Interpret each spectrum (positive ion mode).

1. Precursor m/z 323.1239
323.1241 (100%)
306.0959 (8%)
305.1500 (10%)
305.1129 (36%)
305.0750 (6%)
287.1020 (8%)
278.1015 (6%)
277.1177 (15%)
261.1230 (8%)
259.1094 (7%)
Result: Peaks explained: 305.1129 C15H17N2O5+, 287.1020 C15H15N2O4+, 278.1015 C14H16NO5+, 277.1177 C14H17N2O4+, 261.1230 C14H17N2O3+. Ion formula C15H19N2O6+; adduct and structure open. Estimated probability 0.99. Elutes at 2.2 min.

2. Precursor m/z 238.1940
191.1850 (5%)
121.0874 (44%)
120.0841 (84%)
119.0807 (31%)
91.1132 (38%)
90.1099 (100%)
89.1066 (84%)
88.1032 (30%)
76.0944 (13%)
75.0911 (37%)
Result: Unassigned. Elutes at 2.4 min.

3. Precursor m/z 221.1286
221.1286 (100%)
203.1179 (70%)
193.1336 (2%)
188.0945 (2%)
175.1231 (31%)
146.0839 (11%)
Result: Ion formula C12H17N2O2+; adduct and structure open. Estimated probability 1.00. Elutes at 2.4 min.

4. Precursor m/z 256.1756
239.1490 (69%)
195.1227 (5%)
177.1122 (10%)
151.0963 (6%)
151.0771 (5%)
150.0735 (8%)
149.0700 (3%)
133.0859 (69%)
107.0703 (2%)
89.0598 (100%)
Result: Peaks explained: 239.1490 C10H23O6+, 133.0859 C6H13O3+, 89.0598 C4H9O2+. Best structure, with high confidence: pentaethylene glycol, OCCOCCOCCOCCOCCO (C10H22O6, [M+NH4]+). Estimated probability 0.91. Elutes at 2.4 min.
Chance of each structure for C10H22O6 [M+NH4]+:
  pentaethylene glycol, OCCOCCOCCOCCOCCO, p=0.91
  other, p=0.09

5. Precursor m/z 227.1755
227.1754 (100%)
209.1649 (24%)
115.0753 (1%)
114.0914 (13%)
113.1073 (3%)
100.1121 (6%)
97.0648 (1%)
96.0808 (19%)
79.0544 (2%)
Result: Ion formula C12H23N2O2+; adduct and structure open. Estimated probability 0.99. Elutes at 2.4 min.

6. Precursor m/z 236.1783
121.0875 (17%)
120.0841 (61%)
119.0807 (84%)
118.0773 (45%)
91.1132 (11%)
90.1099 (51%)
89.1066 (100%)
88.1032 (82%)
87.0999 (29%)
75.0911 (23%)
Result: Unassigned. Elutes at 2.4 min.

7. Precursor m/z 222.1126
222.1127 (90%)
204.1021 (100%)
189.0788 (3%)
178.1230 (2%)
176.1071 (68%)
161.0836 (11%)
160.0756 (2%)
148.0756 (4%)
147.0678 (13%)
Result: C12H16NO3+; most likely C12H15NO3 as [M+H]+. No structure assigned. Estimated probability 0.92. Elutes at 2.5 min.

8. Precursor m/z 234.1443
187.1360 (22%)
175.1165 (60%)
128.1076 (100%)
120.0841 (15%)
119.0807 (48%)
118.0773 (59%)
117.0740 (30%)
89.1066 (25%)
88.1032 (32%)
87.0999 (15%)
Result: Unassigned. Elutes at 2.5 min.

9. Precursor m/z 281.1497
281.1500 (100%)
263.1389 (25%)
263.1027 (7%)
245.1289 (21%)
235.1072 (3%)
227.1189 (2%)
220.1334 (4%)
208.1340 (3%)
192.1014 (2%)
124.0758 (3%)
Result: Peaks explained: 263.1389 C14H19N2O3+, 245.1289 C14H17N2O2+, 220.1334 C13H18NO2+. Ion formula C14H21N2O4+; adduct and structure open. Estimated probability 1.00. Elutes at 2.5 min.

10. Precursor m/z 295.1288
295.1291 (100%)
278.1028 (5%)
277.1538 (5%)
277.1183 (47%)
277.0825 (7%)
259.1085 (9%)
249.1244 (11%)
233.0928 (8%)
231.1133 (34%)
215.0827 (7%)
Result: Fragments: 277.1183 C14H17N2O4+, 231.1133 C13H15N2O2+. Ion formula C14H19N2O5+; adduct and structure open. Estimated probability 1.00. Elutes at 2.6 min.

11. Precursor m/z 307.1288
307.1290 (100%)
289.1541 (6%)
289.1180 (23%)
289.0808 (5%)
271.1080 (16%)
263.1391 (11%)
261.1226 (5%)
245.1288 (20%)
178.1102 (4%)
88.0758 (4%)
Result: Ion formula C15H19N2O5+; adduct and structure open. Possibly formed in the source. Estimated probability 0.99. Elutes at 2.6 min.

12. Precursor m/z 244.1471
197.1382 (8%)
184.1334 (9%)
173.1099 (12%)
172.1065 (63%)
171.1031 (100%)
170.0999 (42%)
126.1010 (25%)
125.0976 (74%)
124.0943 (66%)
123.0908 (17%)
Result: No annotation. Elutes at 2.6 min.

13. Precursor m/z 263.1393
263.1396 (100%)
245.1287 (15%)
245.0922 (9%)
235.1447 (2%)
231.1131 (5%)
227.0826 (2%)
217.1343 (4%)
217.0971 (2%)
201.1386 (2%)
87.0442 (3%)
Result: Ion formula C14H19N2O3+; adduct and structure open. Possibly formed in the source. Estimated probability 0.99. Elutes at 2.6 min.

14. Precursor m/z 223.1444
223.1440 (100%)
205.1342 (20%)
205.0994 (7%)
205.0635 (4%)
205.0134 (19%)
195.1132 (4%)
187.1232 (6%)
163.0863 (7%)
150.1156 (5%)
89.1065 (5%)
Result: Ion formula C12H19N2O2+; adduct and structure open. Estimated probability 1.00. Elutes at 2.6 min.

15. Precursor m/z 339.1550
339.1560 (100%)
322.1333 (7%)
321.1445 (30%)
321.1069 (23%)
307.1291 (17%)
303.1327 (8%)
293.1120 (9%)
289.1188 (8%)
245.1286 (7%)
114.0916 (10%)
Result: Ion formula C16H23N2O6+; adduct and structure open. Estimated probability 0.94. Elutes at 2.6 min.
Chance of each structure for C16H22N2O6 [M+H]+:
  Pyriferine b, C=C1CCC(OC)C(=O)C1=C(O)C1(C)NC(=O)CCC(N)C(=O)O1, p=0.13
  other, p=0.87

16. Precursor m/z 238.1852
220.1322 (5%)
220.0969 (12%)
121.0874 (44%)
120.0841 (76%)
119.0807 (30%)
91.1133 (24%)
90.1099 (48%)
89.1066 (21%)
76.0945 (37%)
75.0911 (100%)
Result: No annotation. Elutes at 2.7 min.

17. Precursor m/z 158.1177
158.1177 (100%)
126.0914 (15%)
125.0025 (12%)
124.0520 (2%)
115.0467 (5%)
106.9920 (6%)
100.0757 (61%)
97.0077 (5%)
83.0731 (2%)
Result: Assigned ions: 126.0914 C7H12NO+, 100.0757 C5H10NO+. Ion formula C8H16NO2+; adduct and structure open. Estimated probability 0.99. Elutes at 2.7 min.

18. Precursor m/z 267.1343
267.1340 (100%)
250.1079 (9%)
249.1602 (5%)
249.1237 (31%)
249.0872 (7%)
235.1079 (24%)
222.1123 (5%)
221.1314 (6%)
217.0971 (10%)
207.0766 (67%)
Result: Main product ions: 249.1237 C13H17N2O3+, 235.1079 C12H15N2O3+, 207.0766 C10H11N2O3+. Ion formula C13H19N2O4+; adduct and structure open. Estimated probability 0.91. Elutes at 2.7 min.

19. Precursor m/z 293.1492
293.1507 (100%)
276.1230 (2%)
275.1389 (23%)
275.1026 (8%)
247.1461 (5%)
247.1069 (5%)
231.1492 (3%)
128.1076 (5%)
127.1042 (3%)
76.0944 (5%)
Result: Fragment formulas: 276.1230 C15H18NO4+, 275.1389 C15H19N2O3+, 247.1069 C13H15N2O3+, 231.1492 C14H19N2O+, 128.1076 C7H14NO+. Ion formula C15H21N2O4+; adduct and structure open. Estimated probability 0.99. Elutes at 2.7 min.

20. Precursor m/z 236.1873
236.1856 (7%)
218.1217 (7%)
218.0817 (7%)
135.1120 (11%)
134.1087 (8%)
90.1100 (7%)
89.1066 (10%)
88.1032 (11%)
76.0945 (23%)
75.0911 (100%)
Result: Not annotated. Elutes at 2.7 min.

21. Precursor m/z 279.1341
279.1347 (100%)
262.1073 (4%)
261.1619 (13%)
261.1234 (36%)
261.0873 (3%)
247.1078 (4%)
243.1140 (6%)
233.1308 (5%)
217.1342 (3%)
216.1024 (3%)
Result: Ion formula C14H19N2O4+; adduct and structure open. Estimated probability 0.91. Elutes at 2.9 min.

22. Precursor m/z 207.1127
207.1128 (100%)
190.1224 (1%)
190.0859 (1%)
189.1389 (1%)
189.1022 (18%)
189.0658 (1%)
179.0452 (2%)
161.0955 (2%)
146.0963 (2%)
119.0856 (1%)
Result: Ion formula C11H15N2O2+; adduct and structure open. Estimated probability 0.99. Elutes at 2.9 min.

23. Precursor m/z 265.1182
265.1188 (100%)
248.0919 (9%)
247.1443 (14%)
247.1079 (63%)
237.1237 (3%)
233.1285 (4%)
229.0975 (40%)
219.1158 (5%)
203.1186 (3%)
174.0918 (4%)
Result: Ion formula C13H17N2O4+; adduct and structure open. Estimated probability 0.99. Elutes at 2.9 min.

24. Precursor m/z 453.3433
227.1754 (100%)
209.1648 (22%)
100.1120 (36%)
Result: Ion formula C24H45N4O4+; adduct and structure open. Estimated probability 0.91. Elutes at 2.9 min.

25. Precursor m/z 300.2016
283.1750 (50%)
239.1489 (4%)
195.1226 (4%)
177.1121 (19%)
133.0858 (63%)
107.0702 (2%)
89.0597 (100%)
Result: Fragments: 283.1750 C12H27O7+, 195.1226 C8H19O5+, 133.0858 C6H13O3+, 89.0597 C4H9O2+. Best structure, with high confidence: Hexaethylene glycol, OCCOCCOCCOCCOCCOCCO (C12H26O7, [M+NH4]+). Estimated probability 0.95. Elutes at 2.9 min.
Chance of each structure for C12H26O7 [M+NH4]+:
  Hexaethylene glycol, OCCOCCOCCOCCOCCOCCO, p=0.95
  other, p=0.05

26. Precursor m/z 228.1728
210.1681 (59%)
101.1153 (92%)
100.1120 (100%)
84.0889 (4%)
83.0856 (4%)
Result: Unassigned. Elutes at 3.0 min.

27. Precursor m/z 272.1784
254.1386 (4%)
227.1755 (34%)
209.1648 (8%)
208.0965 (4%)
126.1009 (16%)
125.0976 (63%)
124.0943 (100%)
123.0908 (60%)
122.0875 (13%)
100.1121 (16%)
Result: Not annotated. Elutes at 3.0 min.

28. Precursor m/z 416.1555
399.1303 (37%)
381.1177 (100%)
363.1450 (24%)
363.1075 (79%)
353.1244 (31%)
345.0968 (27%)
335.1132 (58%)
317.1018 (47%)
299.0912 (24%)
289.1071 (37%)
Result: Assigned ions: 381.1177 C18H21O9+, 363.1075 C18H19O8+, 353.1244 C17H21O8+, 335.1132 C17H19O7+, 317.1018 C17H17O6+, 289.1071 C16H17O5+. Ion formula C18H26NO10+; adduct and structure open. Estimated probability 1.00. Elutes at 3.1 min.

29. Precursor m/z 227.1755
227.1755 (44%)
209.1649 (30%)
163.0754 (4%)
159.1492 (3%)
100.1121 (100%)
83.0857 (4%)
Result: Fragment formulas: 209.1649 C12H21N2O+, 100.1121 C6H14N+. Ion formula C12H23N2O2+; adduct and structure open. Estimated probability 1.00. Elutes at 3.1 min.

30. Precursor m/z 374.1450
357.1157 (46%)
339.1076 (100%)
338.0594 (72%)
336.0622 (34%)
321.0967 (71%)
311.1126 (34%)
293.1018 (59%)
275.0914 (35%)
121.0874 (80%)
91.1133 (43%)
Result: Ion formula C16H24NO9+; adduct and structure open. Estimated probability 0.99. Elutes at 3.1 min.

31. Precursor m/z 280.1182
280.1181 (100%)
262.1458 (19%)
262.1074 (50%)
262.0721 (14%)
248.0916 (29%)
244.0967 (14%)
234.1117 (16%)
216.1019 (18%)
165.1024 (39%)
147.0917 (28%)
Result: Fragments: 262.1074 C14H16NO4+, 248.0916 C13H14NO4+, 234.1117 C13H16NO3+, 216.1019 C13H14NO2+. Ion formula C14H18NO5+; adduct and structure open. Estimated probability 1.00. Elutes at 3.1 min.

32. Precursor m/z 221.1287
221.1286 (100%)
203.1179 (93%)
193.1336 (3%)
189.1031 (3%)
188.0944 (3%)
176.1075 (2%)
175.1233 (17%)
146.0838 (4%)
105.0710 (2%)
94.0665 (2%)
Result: Fragments: 203.1179 C12H15N2O+, 175.1233 C11H15N2+. C12H17N2O2+; most likely C12H16N2O2 as [M+H]+. No structure assigned. Estimated probability 0.74. Elutes at 3.1 min.

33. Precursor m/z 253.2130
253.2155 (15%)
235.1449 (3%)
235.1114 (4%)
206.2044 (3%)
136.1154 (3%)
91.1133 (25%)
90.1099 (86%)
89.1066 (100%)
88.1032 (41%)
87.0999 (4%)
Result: No annotation. Elutes at 3.1 min.

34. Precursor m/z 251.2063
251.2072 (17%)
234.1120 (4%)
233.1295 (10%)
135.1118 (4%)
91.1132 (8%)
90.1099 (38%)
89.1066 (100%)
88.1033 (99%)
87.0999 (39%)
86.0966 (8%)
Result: Unassigned. Elutes at 3.2 min.

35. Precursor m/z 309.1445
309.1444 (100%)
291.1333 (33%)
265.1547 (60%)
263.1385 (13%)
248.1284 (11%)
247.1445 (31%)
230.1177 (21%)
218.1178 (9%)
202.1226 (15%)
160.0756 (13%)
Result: Ion formula C15H21N2O5+; adduct and structure open. Estimated probability 1.00. Elutes at 3.2 min.

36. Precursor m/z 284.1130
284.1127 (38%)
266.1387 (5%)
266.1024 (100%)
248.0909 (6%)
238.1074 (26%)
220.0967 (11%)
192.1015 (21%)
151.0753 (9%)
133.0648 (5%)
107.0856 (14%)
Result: Fragments: 266.1024 C13H16NO5+, 238.1074 C12H16NO4+, 192.1015 C11H14NO2+. C13H18NO6+; most likely C13H17NO6 as [M+H]+. No structure assigned. Estimated probability 0.94. Elutes at 3.2 min.

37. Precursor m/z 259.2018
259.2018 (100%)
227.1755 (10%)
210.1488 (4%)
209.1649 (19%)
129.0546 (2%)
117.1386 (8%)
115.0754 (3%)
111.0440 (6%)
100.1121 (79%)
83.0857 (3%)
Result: Fragment formulas: 209.1649 C12H21N2O+, 100.1121 C6H14N+. C13H27N2O3+; most likely C13H26N2O3 as [M+H]+. No structure assigned. Likely class: Fatty Acyls. Estimated probability 0.99. Elutes at 3.2 min.
Chance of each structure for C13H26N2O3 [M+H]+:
  methyl 6-(6-aminohexylamino)-6-oxohexanoate, COC(=O)CCCCC(=O)NCCCCCCN, p=0.45
  7-(6-aminohexylamino)-7-oxoheptanoic acid, NCCCCCCNC(=O)CCCCCC(=O)O, p=0.18
  other, p=0.37

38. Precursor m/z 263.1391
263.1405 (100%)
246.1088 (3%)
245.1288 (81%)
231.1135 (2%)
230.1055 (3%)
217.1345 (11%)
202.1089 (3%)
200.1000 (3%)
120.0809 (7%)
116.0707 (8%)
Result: Ion formula C14H19N2O3+; adduct and structure open. Estimated probability 1.00. Elutes at 3.2 min.

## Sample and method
Source given for the study: environmental samples
Mass spectrometer: Q Exactive
Extract: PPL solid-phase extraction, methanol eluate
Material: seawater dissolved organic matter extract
Time: initial
Setting: dark incubation experiment
Dataset: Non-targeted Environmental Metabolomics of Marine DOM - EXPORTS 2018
Keywords: Metabolomics, DOM, Marine DOM, Phytoplankton
